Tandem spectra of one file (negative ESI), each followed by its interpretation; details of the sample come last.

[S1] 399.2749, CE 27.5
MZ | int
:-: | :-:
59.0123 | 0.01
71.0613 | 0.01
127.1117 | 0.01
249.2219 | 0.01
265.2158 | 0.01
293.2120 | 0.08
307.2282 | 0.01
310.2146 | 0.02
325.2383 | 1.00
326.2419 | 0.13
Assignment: Ion formula C22H39O6-; adduct and structure open.

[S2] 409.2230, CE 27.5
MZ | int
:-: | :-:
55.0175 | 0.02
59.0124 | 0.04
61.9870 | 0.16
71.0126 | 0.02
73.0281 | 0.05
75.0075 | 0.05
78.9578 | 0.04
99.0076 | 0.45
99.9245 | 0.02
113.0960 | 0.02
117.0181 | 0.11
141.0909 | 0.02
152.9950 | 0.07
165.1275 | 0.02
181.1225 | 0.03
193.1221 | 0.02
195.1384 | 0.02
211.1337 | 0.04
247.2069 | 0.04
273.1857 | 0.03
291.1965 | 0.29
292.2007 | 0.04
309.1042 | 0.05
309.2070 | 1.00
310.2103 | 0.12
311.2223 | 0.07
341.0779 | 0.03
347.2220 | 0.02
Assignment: Ion formula C22H33O7-; adduct and structure open.

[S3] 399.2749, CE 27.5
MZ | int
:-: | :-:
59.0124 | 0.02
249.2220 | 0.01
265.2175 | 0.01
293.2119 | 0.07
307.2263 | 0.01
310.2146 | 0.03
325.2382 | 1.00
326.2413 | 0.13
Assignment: Ion formula C22H39O6-; adduct and structure open.

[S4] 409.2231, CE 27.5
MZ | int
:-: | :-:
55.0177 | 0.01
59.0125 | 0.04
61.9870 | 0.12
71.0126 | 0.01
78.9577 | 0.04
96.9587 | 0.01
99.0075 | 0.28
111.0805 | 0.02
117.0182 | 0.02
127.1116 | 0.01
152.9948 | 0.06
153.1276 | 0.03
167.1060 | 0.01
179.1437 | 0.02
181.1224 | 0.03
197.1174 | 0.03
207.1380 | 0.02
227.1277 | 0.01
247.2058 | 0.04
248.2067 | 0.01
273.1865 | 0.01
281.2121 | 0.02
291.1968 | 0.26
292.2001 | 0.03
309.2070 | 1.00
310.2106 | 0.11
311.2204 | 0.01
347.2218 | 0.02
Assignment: Ion formula C22H33O7-; adduct and structure open.

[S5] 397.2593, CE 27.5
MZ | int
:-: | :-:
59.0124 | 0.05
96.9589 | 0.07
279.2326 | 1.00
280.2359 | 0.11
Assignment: Ion formula C22H37O6-; adduct and structure open.

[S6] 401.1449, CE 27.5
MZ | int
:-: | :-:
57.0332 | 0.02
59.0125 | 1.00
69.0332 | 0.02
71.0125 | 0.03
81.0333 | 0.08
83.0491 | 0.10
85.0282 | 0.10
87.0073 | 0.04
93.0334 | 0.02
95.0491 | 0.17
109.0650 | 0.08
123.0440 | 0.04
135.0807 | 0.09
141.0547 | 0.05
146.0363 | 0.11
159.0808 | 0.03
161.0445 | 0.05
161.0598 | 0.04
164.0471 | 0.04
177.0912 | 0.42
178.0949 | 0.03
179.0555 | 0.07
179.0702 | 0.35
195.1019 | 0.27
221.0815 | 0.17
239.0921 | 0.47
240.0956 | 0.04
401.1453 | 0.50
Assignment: Level 4: C20H23FN4O2S | [M-H]-.

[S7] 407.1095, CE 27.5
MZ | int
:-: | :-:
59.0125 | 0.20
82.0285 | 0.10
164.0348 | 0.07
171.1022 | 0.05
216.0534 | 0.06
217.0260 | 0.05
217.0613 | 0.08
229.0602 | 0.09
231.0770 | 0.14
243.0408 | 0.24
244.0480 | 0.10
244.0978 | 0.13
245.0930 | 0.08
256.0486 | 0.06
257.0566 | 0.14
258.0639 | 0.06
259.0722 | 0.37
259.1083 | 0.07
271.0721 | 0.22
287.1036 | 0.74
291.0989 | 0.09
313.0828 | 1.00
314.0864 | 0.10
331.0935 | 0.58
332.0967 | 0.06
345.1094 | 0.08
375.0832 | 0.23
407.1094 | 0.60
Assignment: Ion C18H19N2O9-, likely [M-H]- of C18H20N2O9; structure open.

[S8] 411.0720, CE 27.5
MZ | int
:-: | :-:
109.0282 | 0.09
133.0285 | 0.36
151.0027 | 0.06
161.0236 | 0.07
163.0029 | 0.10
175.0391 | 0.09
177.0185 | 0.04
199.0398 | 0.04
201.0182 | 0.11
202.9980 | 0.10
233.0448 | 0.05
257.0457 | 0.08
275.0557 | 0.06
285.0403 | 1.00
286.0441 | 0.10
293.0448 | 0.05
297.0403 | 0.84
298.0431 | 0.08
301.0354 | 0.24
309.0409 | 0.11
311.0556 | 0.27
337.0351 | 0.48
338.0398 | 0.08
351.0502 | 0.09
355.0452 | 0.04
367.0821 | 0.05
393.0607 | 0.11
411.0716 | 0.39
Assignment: Ion formula C21H15O9-; adduct and structure open.

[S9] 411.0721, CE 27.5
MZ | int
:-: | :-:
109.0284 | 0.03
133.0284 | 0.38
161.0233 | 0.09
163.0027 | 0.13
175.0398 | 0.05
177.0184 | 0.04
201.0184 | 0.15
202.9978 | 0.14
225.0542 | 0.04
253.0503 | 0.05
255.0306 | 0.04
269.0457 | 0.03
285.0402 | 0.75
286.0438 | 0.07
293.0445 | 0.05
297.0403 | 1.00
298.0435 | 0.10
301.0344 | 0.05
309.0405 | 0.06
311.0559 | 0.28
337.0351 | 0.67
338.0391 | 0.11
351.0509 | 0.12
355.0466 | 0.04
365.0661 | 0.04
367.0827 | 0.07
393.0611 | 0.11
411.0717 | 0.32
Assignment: Ion formula C21H15O9-; adduct and structure open. Likely class: Flavonoids.

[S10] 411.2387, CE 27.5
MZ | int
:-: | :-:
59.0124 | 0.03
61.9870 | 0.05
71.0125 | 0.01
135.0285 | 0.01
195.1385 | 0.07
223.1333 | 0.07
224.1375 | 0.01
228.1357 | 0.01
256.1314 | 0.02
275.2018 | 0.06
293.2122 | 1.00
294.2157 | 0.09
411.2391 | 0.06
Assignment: Ion C22H35O7-, likely [M-H]- of C22H36O7; structure open.

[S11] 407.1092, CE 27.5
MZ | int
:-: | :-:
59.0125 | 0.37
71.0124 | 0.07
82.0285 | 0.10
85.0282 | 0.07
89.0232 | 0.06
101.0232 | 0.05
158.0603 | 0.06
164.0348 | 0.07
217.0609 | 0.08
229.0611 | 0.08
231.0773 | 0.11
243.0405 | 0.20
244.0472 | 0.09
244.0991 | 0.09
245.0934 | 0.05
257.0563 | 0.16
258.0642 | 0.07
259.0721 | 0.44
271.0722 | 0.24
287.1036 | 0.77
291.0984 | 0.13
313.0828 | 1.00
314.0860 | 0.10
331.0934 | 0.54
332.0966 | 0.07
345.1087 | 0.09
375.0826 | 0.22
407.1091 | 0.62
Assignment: Ion C18H19N2O9-, likely [M-H]- of C18H20N2O9; structure open.

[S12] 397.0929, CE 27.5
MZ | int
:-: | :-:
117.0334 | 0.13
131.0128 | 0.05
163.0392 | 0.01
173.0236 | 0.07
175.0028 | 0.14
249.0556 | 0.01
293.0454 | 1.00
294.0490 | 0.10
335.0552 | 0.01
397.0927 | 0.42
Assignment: Ion formula C21H17O8-; adduct and structure open.

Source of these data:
Species named by the depositors: Passiflora edulis
Acquired on: Q Exactive
Title: Reference metabolome of Passiflora edulis, several tissues, redundant spectra removed
